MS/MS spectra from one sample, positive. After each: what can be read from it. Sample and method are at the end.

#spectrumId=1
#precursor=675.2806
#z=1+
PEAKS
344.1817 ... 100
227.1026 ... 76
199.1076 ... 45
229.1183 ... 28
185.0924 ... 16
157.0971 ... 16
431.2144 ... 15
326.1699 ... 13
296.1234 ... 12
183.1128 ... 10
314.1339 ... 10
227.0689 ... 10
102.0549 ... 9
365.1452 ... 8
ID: Ion C27H43N6O14+, likely [M+H]+ of C27H42N6O14; structure open. Confidence 0.99. It comes off at 92 s.

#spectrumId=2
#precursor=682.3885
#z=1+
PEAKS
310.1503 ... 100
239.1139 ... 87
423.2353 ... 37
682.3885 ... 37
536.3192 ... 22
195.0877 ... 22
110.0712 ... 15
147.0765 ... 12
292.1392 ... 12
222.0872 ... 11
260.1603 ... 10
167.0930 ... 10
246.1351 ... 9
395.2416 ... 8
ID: Ion C30H52N9O9+, likely [M+H]+ of C30H51N9O9; structure open. Confidence 0.99. It comes off at 100 s.

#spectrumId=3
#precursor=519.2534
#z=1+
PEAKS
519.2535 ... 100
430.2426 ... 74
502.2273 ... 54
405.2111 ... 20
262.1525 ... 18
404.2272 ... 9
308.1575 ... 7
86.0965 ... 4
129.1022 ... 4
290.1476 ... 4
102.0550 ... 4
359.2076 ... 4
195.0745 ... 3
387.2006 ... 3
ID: Ion C22H36N6NaO7+, likely [M+Na]+ of C22H36N6O7; structure open. Confidence 0.99. It comes off at 96 s.
Structure candidates for C22H36N6O7 [M+Na]+, most likely first: CCC(C)C(NC(=O)C1CCCN1C(=O)CN)C(=O)N1CCCC1C(=O)NC(CC(N)=O)C(=O)O (0.08); CC(C)CC(NC(=O)C1CCCN1C(=O)CN)C(=O)N1CCCC1C(=O)NC(CC(N)=O)C(=O)O (in silico) (0.03); other (0.89)

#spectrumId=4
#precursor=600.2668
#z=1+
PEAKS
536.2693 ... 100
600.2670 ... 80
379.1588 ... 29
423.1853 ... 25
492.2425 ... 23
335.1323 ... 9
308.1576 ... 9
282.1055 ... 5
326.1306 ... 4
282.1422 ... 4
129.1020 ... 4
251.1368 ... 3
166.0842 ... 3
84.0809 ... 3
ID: Ion C24H43N5NaO9S+, likely [M+Na]+ of C24H43N5O9S; structure open. Class: Polypeptides. This ion alone may not settle the call. Confidence 0.90. It comes off at 102 s.

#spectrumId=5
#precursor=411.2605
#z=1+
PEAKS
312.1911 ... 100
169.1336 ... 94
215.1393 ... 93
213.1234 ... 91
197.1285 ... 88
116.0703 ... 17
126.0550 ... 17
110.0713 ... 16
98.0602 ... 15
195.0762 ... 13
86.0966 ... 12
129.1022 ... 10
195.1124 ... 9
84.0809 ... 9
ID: Ion C20H35N4O5+, likely [M+H]+ of C20H34N4O5; structure open. Confidence 0.96. It comes off at 100 s.
Structure candidates for C20H34N4O5 [M+H]+, most likely first: CC(C)C(N)C(=O)NC(C(=O)N1CCCC1C(=O)N1CCCC1C(=O)O)C(C)C (0.28); CC(C)C(N)C(=O)N1CCCC1C(=O)OC(=O)C1CCCN1C(=O)C(N)C(C)C (0.05); Pro-Val-Val-Pro, CC(C)C(NC(=O)C1CCCN1)C(=O)NC(C(=O)N1CCCC1C(=O)O)C(C)C (0.03); other (0.64)

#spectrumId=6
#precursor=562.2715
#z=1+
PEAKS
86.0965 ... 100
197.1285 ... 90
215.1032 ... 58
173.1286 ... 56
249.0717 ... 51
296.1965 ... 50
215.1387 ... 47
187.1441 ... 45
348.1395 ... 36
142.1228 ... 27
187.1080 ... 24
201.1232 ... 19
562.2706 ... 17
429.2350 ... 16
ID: Ion C23H40N5O11+, likely [M+H]+ of C23H39N5O11; structure open. Confidence 1.00. It comes off at 94 s.

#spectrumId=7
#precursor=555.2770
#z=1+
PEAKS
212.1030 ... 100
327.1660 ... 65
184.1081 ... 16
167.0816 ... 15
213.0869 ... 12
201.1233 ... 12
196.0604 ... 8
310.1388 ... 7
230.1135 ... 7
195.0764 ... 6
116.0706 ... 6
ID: Ion C24H39N6O9+, likely [M+H]+ of C24H38N6O9; structure open. Class: Polypeptides. Confidence 0.99. It comes off at 108 s.
Structure candidates for C24H38N6O9 [M+H]+, most likely first: CCC(C)C(NC(=O)C(N)CC(=O)O)C(=O)N1CCCC1C(=O)NC(CC(N)=O)C(=O)N1CCCC1C(=O)O (in silico) (0.07); CC(C)CC(NC(=O)C(N)CC(=O)O)C(=O)N1CCCC1C(=O)NC(CC(N)=O)C(=O)N1CCCC1C(=O)O (in silico) (0.03); other (0.90)

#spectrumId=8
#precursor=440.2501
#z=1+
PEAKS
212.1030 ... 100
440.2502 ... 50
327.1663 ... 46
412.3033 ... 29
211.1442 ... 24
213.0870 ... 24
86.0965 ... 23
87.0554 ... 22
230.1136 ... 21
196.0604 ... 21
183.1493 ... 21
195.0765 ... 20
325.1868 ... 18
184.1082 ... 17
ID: Ion C20H34N5O6+, likely [M+H]+ of C20H33N5O6; structure open. Confidence 0.98. It comes off at 99 s.
Structure candidates for C20H33N5O6 [M+H]+, most likely first: CC(C)CC(N)C(=O)N1CCCC1C(=O)NC(CC(N)=O)C(=O)N1CCCC1C(=O)O (in silico) (0.06); CCC(C)C(N)C(=O)N1CCCC1C(=O)NC(CC(N)=O)C(=O)N1CCCC1C(=O)O (in silico) (0.04); other (0.90)

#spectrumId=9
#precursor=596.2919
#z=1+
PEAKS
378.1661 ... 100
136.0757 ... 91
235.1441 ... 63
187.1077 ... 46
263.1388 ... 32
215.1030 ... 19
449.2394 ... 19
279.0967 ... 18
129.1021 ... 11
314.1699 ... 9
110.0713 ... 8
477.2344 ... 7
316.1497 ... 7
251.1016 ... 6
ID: Ion C27H42N5O10+, likely [M+H]+ of C27H41N5O10; structure open. Confidence 1.00. It comes off at 108 s.
Structure candidates for C27H41N5O10 [M+H]+, most likely first: CC(C)C(N)C(=O)NC(Cc1ccc(O)cc1)C(=O)NC(CC(=O)O)C(=O)NC(C(=O)NC(C(=O)O)C(C)O)C(C)C (in silico) (0.13); CC(C)C(NC(=O)C(N)Cc1ccc(O)cc1)C(=O)NC(CC(=O)O)C(=O)NC(C(=O)NC(C(=O)O)C(C)O)C(C)C (in silico) (0.09); other (0.78)

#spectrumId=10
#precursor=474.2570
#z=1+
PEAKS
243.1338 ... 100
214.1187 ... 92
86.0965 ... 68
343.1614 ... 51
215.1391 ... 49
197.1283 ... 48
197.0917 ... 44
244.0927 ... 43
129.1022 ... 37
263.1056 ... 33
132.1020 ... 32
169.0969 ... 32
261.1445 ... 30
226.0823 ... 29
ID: Ion C20H36N5O8+, likely [M+H]+ of C20H35N5O8; structure open. Confidence 0.93. It comes off at 101 s.
Structure candidates for C20H35N5O8 [M+H]+, most likely first: CC(C)CC(NC(=O)C(CCC(=O)O)NC(=O)C(CC(N)=O)NC(=O)C(N)C(C)C)C(=O)O (in silico) (0.11); CCC(C)C(NC(=O)C(CCC(=O)O)NC(=O)C(CC(N)=O)NC(=O)C(N)C(C)C)C(=O)O (in silico) (0.04); other (0.85)

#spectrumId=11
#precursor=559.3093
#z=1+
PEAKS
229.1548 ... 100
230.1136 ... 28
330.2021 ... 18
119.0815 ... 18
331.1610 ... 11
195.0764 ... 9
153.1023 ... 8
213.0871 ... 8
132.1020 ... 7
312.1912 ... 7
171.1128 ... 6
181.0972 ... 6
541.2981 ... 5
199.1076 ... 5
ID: Ion C24H43N6O9+, likely [M+H]+ of C24H42N6O9; structure open. Confidence 1.00. It comes off at 111 s.

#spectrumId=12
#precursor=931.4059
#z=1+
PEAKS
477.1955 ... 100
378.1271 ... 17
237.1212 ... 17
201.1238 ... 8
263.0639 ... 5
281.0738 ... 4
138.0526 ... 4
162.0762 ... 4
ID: Ion formula C40H60N8NaO16+; adduct and structure open. Class: Polypeptides. Confidence 0.93. It comes off at 102 s.

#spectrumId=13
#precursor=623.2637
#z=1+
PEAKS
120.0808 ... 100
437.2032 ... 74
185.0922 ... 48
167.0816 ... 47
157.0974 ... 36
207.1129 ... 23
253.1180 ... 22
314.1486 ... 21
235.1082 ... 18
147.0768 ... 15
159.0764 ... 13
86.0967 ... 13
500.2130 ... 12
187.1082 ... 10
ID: Ion C27H39N6O11+, likely [M+H]+ of C27H38N6O11; structure open. Confidence 0.98. It comes off at 111 s.

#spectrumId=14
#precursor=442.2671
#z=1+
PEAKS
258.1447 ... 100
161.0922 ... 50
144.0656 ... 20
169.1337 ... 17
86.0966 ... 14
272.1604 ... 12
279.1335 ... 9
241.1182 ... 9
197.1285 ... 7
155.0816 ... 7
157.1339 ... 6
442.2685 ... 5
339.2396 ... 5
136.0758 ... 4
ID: Ion C20H36N5O6+, likely [M+H]+ of C20H35N5O6; structure open. Confidence 0.94. It comes off at 111 s.

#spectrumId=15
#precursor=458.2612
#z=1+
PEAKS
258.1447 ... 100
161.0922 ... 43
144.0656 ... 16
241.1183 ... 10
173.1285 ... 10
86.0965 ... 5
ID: Ion C20H36N5O7+, likely [M+H]+ of C20H35N5O7; structure open. Confidence 0.99. It comes off at 112 s.

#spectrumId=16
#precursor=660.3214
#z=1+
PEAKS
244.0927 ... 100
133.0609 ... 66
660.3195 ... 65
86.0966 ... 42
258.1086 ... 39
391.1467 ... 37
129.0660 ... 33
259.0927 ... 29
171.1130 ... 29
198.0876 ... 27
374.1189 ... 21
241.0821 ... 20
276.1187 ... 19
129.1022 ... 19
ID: Ion C27H46N7O12+, likely [M+H]+ of C27H45N7O12; structure open. Confidence 0.99. It comes off at 96 s.

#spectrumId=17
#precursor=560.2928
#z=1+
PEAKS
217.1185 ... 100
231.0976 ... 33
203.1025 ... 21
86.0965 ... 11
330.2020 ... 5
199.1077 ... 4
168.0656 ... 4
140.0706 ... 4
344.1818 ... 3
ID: Ion C24H42N5O10+, likely [M+H]+ of C24H41N5O10; structure open. Class: Polypeptides. Confidence 0.99. It comes off at 109 s.
Structure candidates for C24H41N5O10 [M+H]+, most likely first: CCC(C)C(NC(=O)C(CCC(=O)O)NC(=O)C(N)C(C)O)C(=O)N1CCCC1C(=O)NC(C(=O)O)C(C)O (in silico) (0.12); CC(C)CC(NC(=O)C(CCC(=O)O)NC(=O)C(N)C(C)O)C(=O)N1CCCC1C(=O)NC(C(=O)O)C(C)O (in silico) (0.07); other (0.81)

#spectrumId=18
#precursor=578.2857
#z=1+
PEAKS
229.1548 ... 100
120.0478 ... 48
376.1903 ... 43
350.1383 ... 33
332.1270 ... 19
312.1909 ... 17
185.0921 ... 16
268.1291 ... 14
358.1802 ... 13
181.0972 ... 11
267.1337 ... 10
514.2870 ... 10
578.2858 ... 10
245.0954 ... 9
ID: Ion C24H44N5O9S+, likely [M+H]+ of C24H43N5O9S; structure open. Confidence 0.97. It comes off at 102 s.

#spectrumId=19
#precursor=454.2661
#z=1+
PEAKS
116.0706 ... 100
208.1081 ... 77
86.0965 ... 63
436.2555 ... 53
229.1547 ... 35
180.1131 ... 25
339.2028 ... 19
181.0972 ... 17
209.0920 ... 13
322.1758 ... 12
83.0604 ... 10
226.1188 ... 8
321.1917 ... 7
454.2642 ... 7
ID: Ion C21H36N5O6+, likely [M+H]+ of C21H35N5O6; structure open. Confidence 0.97. It comes off at 109 s.
Structure candidates for C21H35N5O6 [M+H]+, most likely first: CC(C)CC(NC(=O)C1CCCN1C(=O)C(N)CCC(N)=O)C(=O)N1CCCC1C(=O)O (in silico) (0.09); CCC(C)C(NC(=O)C1CCCN1C(=O)C(N)CCC(N)=O)C(=O)N1CCCC1C(=O)O (in silico) (0.05); other (0.86)

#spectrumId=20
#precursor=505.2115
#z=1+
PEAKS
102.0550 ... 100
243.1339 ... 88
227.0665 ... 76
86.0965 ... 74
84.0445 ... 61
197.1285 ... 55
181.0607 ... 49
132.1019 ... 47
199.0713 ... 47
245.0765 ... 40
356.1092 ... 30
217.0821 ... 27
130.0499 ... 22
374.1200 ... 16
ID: Ion C20H33N4O11+, likely [M+H]+ of C20H32N4O11; structure open. Confidence 0.97. It comes off at 91 s.

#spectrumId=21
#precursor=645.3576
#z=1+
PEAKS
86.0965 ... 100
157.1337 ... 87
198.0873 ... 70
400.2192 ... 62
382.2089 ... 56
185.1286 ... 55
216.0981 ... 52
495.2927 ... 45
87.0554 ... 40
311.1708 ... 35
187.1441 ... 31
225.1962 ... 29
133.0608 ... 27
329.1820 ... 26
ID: Ion C27H49N8O10+, likely [M+H]+ of C27H48N8O10; structure open. Confidence 0.90. It comes off at 109 s.

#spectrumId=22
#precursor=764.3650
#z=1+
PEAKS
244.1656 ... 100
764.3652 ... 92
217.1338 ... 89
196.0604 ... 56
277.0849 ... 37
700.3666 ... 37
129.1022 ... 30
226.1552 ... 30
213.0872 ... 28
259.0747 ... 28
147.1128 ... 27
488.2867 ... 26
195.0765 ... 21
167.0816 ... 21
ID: Ion C35H54N7O10S+, likely [M+H]+ of C35H53N7O10S; structure open. Confidence 0.96. It comes off at 103 s.
Structure candidates for C35H53N7O10S [M+H]+, most likely first: CS(=O)CCC(NC(=O)C(N)CCC(=O)O)C(=O)N1CCCC1C(=O)NC(Cc1ccccc1)C(=O)N1CCCC1C(=O)NC(CCCCN)C(=O)O (in silico) (0.23); other (0.77)

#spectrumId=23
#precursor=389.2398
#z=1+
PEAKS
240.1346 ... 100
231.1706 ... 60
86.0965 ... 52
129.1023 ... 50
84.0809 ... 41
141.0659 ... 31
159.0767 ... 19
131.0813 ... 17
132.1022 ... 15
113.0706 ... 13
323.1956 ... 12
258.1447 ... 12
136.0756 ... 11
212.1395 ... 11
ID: Ion C17H33N4O6+, likely [M+H]+ of C17H32N4O6; structure open. Confidence 0.94. It comes off at 107 s.

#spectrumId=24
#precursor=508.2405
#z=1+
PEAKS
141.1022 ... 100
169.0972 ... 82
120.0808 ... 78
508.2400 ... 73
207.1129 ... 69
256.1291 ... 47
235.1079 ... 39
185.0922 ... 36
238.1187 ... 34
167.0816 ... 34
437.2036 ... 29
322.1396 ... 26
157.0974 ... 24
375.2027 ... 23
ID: Ion C23H34N5O8+, likely [M+H]+ of C23H33N5O8; structure open. Confidence 0.98. It comes off at 101 s.
Structure candidates for C23H33N5O8 [M+H]+, most likely first: CC(N)C(=O)N1CCCC1C(=O)NC(CO)C(=O)NC(Cc1ccccc1)C(=O)NC(CO)C(=O)O (in silico) (0.20); other (0.80)

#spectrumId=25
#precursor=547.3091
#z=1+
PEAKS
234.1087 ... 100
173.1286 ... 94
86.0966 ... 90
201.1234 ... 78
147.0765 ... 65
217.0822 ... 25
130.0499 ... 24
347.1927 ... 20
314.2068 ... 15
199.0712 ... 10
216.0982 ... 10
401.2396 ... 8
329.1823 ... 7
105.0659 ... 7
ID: Ion C23H43N6O9+, likely [M+H]+ of C23H42N6O9; structure open. Confidence 0.99. It comes off at 107 s.

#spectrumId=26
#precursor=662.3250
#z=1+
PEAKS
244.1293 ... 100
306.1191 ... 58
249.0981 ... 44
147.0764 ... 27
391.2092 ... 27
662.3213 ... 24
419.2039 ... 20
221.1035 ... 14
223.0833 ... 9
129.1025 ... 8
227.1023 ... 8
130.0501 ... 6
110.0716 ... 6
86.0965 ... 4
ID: Ion C29H44N9O9+, likely [M+H]+ of C29H43N9O9; structure open. Class: Polypeptides. Confidence 0.96. It comes off at 105 s.
Structure candidates for C29H43N9O9 [M+H]+, most likely first: CC(C)CC(NC(=O)CNC(=O)C(Cc1cnc[nH]1)NC(=O)C1CCC(=O)N1)C(=O)N1CCCC1C(=O)NC(CCC(N)=O)C(=O)O (in silico) (0.12); CCC(C)C(NC(=O)CNC(=O)C(Cc1cnc[nH]1)NC(=O)C1CCC(=O)N1)C(=O)N1CCCC1C(=O)NC(CCC(N)=O)C(=O)O (in silico) (0.09); other (0.79)

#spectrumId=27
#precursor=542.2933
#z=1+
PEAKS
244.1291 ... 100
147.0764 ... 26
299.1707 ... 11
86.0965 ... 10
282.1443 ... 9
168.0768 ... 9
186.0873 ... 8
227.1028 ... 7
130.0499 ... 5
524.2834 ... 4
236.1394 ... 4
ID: Ion C23H40N7O8+, likely [M+H]+ of C23H39N7O8; structure open. Confidence 0.98. It comes off at 92 s.
Structure candidates for C23H39N7O8 [M+H]+, most likely first: CC(C)CC(NC(=O)CNC(=O)C(N)CCC(N)=O)C(=O)N1CCCC1C(=O)NC(CCC(N)=O)C(=O)O (in silico) (0.10); CCC(C)C(NC(=O)CNC(=O)C(N)CCC(N)=O)C(=O)N1CCCC1C(=O)NC(CCC(N)=O)C(=O)O (in silico) (0.03); other (0.87)

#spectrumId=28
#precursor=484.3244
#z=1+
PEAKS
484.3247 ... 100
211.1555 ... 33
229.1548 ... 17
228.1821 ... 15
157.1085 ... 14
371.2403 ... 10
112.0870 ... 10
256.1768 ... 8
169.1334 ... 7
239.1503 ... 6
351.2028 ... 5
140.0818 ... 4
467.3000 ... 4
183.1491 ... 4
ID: Ion C22H42N7O5+, likely [M+H]+ of C22H41N7O5; structure open. Confidence 0.98. It comes off at 106 s.
Structure candidates for C22H41N7O5 [M+H]+, most likely first: CCC(C)C(NC(=O)C1CCCN1C(=O)C(NC(=O)C(N)CCCNC(=N)N)C(C)C)C(=O)O (in silico) (0.08); CC(C)CC(NC(=O)C1CCCN1C(=O)C(NC(=O)C(N)CCCNC(=N)N)C(C)C)C(=O)O (in silico) (0.07); other (0.85)

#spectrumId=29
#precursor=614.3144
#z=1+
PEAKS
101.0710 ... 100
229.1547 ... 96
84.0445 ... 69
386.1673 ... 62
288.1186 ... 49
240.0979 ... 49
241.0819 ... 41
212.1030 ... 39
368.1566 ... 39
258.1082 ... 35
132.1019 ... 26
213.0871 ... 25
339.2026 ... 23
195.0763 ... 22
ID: Ion C26H44N7O10+, likely [M+H]+ of C26H43N7O10; structure open. Class: Polypeptides. Confidence 0.99. It comes off at 92 s.

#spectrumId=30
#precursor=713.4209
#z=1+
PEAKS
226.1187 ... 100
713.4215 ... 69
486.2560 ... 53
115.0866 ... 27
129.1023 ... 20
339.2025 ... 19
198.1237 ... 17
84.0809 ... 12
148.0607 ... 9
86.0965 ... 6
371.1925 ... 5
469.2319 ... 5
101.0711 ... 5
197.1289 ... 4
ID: Ion C32H57N8O10+, likely [M+H]+ of C32H56N8O10; structure open. Confidence 0.99. It comes off at 110 s.

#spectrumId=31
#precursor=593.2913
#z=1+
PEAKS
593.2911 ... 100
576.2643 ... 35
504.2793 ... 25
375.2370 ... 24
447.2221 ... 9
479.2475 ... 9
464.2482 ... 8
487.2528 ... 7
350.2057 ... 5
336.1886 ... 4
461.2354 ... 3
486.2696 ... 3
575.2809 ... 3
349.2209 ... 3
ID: Ion C25H42N6NaO9+, likely [M+Na]+ of C25H42N6O9; structure open. Confidence 0.98. It comes off at 103 s.

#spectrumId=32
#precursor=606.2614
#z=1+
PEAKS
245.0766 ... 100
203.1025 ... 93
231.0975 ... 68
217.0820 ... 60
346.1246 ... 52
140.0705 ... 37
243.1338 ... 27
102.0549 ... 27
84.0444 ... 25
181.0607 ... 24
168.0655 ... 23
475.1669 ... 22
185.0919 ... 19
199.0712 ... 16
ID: Ion C24H40N5O13+, likely [M+H]+ of C24H39N5O13; structure open. Confidence 0.95. It comes off at 100 s.

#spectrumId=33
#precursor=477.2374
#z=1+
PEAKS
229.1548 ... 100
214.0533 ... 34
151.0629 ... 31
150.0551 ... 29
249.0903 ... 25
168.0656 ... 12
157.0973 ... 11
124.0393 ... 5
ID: Ion formula C20H37N4O7S+; adduct and structure open. Confidence 0.95. It comes off at 93 s.

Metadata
Species: Bacillus subtilis
Instrument: Q-Exactive
Genotype: wild type
Study: SystemWide MS course MZmine-GNPS tutorial Test Data
Tags: Metabolomics, MZmine, GNPS, test data
MassIVE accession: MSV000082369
